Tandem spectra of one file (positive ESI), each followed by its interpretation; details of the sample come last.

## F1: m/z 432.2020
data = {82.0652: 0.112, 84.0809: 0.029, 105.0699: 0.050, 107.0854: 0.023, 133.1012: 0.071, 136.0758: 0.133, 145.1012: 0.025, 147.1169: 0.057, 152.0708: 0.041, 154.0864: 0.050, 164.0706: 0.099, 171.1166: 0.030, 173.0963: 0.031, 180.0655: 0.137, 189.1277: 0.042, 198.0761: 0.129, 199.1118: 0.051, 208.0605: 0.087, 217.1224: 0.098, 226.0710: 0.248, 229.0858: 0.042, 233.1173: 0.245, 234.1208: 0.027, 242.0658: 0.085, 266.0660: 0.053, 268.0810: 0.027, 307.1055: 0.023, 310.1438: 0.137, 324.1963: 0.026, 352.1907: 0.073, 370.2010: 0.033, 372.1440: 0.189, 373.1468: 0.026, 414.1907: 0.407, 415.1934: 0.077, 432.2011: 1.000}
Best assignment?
Ion formula C23H30NO7+; adduct and structure open. Confidence 0.99. It comes off at 219 s.
Annotated peaks: 432.2011 = C23H30NO7+ (precursor); 414.1907 = C23H28NO6+ (loss of H2O); 372.1440 = C20H22NO6+ (loss of C3H8O); 370.2010 = C22H28NO4+ (loss of CH2O3); 352.1907 = C22H26NO3+ (loss of CH4O4); 324.1963 = C21H26NO2+; 310.1438 = C19H20NO3+; 268.0810 = C12H14NO6+; 266.0660 = C12H12NO6+; 242.0658 = C10H12NO6+; 233.1173 = C14H17O3+; 229.0858 = C14H13O3+; 226.0710 = C10H12NO5+; 217.1224 = C14H17O2+; 208.0605 = C10H10NO4+; 199.1118 = C14H15O+; 198.0761 = C9H12NO4+; 189.1277 = C13H17O+; 180.0655 = C9H10NO3+; 173.0963 = C12H13O+; 171.1166 = C13H15+; 164.0706 = C9H10NO2+; 154.0864 = C8H12NO2+; 152.0708 = C8H10NO2+; 147.1169 = C11H15+; 145.1012 = C11H13+; 136.0758 = C8H10NO+; 133.1012 = C10H13+; 107.0854 = C8H11+; 105.0699 = C8H9+; 84.0809 = C5H10N+; 82.0652 = C5H8N+

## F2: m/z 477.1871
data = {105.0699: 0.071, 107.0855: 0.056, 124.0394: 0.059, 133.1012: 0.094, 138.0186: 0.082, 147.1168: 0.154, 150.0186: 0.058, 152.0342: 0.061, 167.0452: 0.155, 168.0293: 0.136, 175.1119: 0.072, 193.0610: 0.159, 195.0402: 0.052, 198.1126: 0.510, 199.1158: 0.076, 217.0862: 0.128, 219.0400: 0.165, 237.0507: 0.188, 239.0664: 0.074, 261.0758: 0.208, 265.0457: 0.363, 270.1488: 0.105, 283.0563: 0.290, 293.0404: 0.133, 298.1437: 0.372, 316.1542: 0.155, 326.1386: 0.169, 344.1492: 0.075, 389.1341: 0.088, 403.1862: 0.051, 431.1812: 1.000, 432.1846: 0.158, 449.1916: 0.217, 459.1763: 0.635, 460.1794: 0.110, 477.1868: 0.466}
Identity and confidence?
Ion C23H29N2O9+, likely [M+H]+ of C23H28N2O9; structure open. Confidence 0.93. It comes off at 208 s.
Annotated peaks: 477.1868 = C23H29N2O9+ (precursor); 459.1763 = C23H27N2O8+ (loss of H2O); 449.1916 = C22H29N2O8+ (loss of CO); 431.1812 = C22H27N2O7+ (loss of CH2O2); 403.1862 = C21H27N2O6+ (loss of C2H2O3); 389.1341 = C19H21N2O7+ (loss of C4H8O2); 344.1492 = C19H22NO5+; 326.1386 = C19H20NO4+; 316.1542 = C18H22NO4+; 298.1437 = C18H20NO3+; 293.0404 = C12H9N2O7+; 283.0563 = C11H11N2O7+; 270.1488 = C17H20NO2+; 265.0457 = C11H9N2O6+; 261.0758 = C14H13O5+; 239.0664 = C10H11N2O5+; 237.0507 = C10H9N2O5+; 219.0400 = C10H7N2O4+; 217.0862 = C13H13O3+; 198.1126 = C10H16NO3+; 195.0402 = C8H7N2O4+; 193.0610 = C9H9N2O3+; 175.1119 = C12H15O+; 168.0293 = C7H6NO4+; 167.0452 = C7H7N2O3+; 152.0342 = C7H6NO3+; 150.0186 = C7H4NO3+; 147.1168 = C11H15+; 138.0186 = C6H4NO3+; 133.1012 = C10H13+; 124.0394 = C6H6NO2+; 107.0855 = C8H11+; 105.0699 = C8H9+

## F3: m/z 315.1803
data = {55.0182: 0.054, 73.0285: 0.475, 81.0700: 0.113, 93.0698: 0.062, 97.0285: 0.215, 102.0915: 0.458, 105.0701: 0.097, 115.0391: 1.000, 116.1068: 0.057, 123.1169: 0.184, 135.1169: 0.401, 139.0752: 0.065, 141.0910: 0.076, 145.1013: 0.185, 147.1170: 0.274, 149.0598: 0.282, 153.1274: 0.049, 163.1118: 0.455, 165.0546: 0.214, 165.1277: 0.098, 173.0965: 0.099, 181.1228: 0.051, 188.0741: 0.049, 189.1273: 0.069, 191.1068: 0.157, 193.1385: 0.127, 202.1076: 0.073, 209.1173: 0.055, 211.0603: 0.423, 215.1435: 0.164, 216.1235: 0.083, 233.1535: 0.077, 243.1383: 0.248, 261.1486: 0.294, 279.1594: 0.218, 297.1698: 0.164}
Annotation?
Ion formula C16H27O6+; adduct and structure open. Confidence 0.96. It comes off at 158 s.
Annotated peaks: 297.1698 = C16H25O5+ (loss of H2O); 279.1594 = C16H23O4+ (loss of 2 H2O); 261.1486 = C16H21O3+ (loss of 3 H2O); 243.1383 = C16H19O2+ (loss of H8O4); 233.1535 = C15H21O2+ (loss of CH6O4); 215.1435 = C15H19O+; 209.1173 = C12H17O3+; 189.1273 = C13H17O+; 181.1228 = C11H17O2+; 173.0965 = C12H13O+; 165.1277 = C11H17O+; 165.0546 = C9H9O3+; 163.1118 = C11H15O+; 153.1274 = C10H17O+; 149.0598 = C9H9O2+; 147.1170 = C11H15+; 145.1013 = C11H13+; 141.0910 = C8H13O2+; 139.0752 = C8H11O2+; 135.1169 = C10H15+; 123.1169 = C9H15+; 115.0391 = C5H7O3+; 105.0701 = C8H9+; 97.0285 = C5H5O2+; 93.0698 = C7H9+; 81.0700 = C6H9+; 73.0285 = C3H5O2+; 55.0182 = C3H3O+

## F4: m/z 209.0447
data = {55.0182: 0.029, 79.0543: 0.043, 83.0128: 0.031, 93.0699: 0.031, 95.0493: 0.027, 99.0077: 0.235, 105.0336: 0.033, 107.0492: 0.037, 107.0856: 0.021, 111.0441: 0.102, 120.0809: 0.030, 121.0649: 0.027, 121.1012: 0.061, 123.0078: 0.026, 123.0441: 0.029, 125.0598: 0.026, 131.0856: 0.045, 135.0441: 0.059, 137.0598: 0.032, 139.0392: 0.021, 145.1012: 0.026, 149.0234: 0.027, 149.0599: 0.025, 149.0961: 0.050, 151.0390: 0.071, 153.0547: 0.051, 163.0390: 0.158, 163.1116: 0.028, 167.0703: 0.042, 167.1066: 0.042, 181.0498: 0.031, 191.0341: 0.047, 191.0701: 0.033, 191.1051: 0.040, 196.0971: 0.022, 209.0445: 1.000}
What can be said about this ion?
The ion is best explained as C10H9O5+. It comes off at 188 s.
Annotated peaks: 209.0445 = C10H9O5+ (precursor); 191.0341 = C10H7O4+ (loss of H2O); 181.0498 = C9H9O4+ (loss of CO); 163.0390 = C9H7O3+ (loss of CH2O2); 153.0547 = C8H9O3+ (loss of C2O2); 151.0390 = C8H7O3+ (loss of C2H2O2); 149.0234 = C8H5O3+ (loss of C2H4O2); 139.0392 = C7H7O3+ (loss of C3H2O2); 137.0598 = C8H9O2+ (loss of C2O3); 135.0441 = C8H7O2+ (loss of C2H2O3); 125.0598 = C7H9O2+ (loss of C3O3); 123.0441 = C7H7O2+ (loss of C3H2O3); 121.0649 = C8H9O+ (loss of C2O4); 111.0441 = C6H7O2+ (loss of C4H2O3); 107.0492 = C7H7O+; 105.0336 = C7H5O+; 99.0077 = C4H3O3+; 95.0493 = C6H7O+; 93.0699 = C7H9+; 83.0128 = C4H3O2+; 79.0543 = C6H7+; 55.0182 = C3H3O+

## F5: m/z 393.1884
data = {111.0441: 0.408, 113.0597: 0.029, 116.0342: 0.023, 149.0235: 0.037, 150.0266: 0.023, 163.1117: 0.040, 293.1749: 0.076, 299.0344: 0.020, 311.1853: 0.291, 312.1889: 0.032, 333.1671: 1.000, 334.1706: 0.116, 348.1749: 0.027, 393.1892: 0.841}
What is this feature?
Ion C19H30NaO7+, likely [M+Na]+ of C19H30O7; structure open. Confidence 0.98. It comes off at 199 s.
Annotated peaks: 393.1892 = C19H30NaO7+ (precursor); 333.1671 = C17H26NaO5+ (loss of C2H4O2); 311.1853 = C17H27O5+ (loss of C2H3NaO2); 293.1749 = C17H25O4+; 111.0441 = C6H7O2+

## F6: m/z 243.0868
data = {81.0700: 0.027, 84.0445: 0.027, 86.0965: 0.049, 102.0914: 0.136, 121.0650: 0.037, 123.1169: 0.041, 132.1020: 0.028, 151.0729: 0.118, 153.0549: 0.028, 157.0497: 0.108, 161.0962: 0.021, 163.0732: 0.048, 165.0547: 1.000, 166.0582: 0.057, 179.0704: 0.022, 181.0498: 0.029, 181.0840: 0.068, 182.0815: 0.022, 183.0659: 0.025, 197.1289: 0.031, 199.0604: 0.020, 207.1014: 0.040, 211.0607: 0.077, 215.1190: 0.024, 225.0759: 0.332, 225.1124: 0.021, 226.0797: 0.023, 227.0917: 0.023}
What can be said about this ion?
Ion C11H15O6+, likely [M+H]+ of C11H14O6; structure open. Confidence 0.96. It comes off at 143 s.
Annotated peaks: 225.0759 = C11H13O5+ (loss of H2O); 211.0607 = C10H11O5+ (loss of CH4O); 165.0547 = C9H9O3+ (loss of C2H6O3); 157.0497 = C7H9O4+ (loss of C4H6O2)

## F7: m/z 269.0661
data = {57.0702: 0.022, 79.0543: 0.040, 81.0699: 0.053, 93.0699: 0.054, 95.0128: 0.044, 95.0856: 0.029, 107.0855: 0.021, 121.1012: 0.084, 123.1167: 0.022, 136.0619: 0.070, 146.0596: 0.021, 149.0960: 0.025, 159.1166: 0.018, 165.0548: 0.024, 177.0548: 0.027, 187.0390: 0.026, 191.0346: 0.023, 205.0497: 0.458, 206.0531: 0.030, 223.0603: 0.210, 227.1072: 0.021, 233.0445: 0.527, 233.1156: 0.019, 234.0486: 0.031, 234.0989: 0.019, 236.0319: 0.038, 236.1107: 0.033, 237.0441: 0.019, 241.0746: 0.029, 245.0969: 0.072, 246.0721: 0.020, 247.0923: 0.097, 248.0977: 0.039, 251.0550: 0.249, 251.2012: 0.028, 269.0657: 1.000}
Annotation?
Ion C12H13O7+, likely [M+H]+ of C12H12O7; structure open. Confidence 0.80. It comes off at 160 s.
Annotated peaks: 269.0657 = C12H13O7+ (precursor); 251.0550 = C12H11O6+ (loss of H2O); 233.0445 = C12H9O5+ (loss of 2 H2O); 223.0603 = C11H11O5+ (loss of CH2O2); 205.0497 = C11H9O4+ (loss of CH2O2 + H2O); 191.0346 = C10H7O4+ (loss of C2H6O3); 187.0390 = C11H7O3+ (loss of CH6O4); 177.0548 = C10H9O3+ (loss of C2H4O4); 165.0548 = C9H9O3+; 95.0128 = C5H3O2+; 93.0699 = C7H9+; 81.0699 = C6H9+; 79.0543 = C6H7+; 57.0702 = C4H9+

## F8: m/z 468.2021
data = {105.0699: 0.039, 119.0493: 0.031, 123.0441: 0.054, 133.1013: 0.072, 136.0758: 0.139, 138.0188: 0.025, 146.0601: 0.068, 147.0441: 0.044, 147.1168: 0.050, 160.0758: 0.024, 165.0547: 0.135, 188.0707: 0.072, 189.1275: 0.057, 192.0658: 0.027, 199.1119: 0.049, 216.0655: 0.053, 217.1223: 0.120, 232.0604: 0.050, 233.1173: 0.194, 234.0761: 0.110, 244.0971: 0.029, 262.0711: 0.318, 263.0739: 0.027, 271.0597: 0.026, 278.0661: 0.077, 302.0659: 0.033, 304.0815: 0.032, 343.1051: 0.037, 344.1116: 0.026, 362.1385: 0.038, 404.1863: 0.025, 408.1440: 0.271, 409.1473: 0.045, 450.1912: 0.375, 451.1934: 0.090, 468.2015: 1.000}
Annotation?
Ion formula C26H30NO7+; adduct and structure open. Confidence 0.91. It comes off at 244 s.
Annotated peaks: 468.2015 = C26H30NO7+ (precursor); 450.1912 = C26H28NO6+ (loss of H2O); 408.1440 = C23H22NO6+ (loss of C3H8O); 404.1863 = C25H26NO4+ (loss of CH2O2 + H2O); 362.1385 = C22H20NO4+; 304.0815 = C15H14NO6+; 302.0659 = C15H12NO6+; 278.0661 = C13H12NO6+; 271.0597 = C15H11O5+; 262.0711 = C13H12NO5+; 244.0971 = C14H14NO3+; 234.0761 = C12H12NO4+; 233.1173 = C14H17O3+; 232.0604 = C12H10NO4+; 217.1223 = C14H17O2+; 216.0655 = C12H10NO3+; 199.1119 = C14H15O+; 192.0658 = C10H10NO3+; 189.1275 = C13H17O+; 188.0707 = C11H10NO2+; 165.0547 = C9H9O3+; 160.0758 = C10H10NO+; 147.1168 = C11H15+; 147.0441 = C9H7O2+; 146.0601 = C9H8NO+; 138.0188 = C6H4NO3+; 136.0758 = C8H10NO+; 133.1013 = C10H13+; 123.0441 = C7H7O2+; 119.0493 = C8H7O+; 105.0699 = C8H9+

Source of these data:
Organism or sample type: Alternaria
Acquired on: Q Exactive
Method: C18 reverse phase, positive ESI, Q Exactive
Time: 3 weeks
Material: fungal culture extract
Extract: ethyl acetate
Project: Chemical and Genetic Fungal Diversity
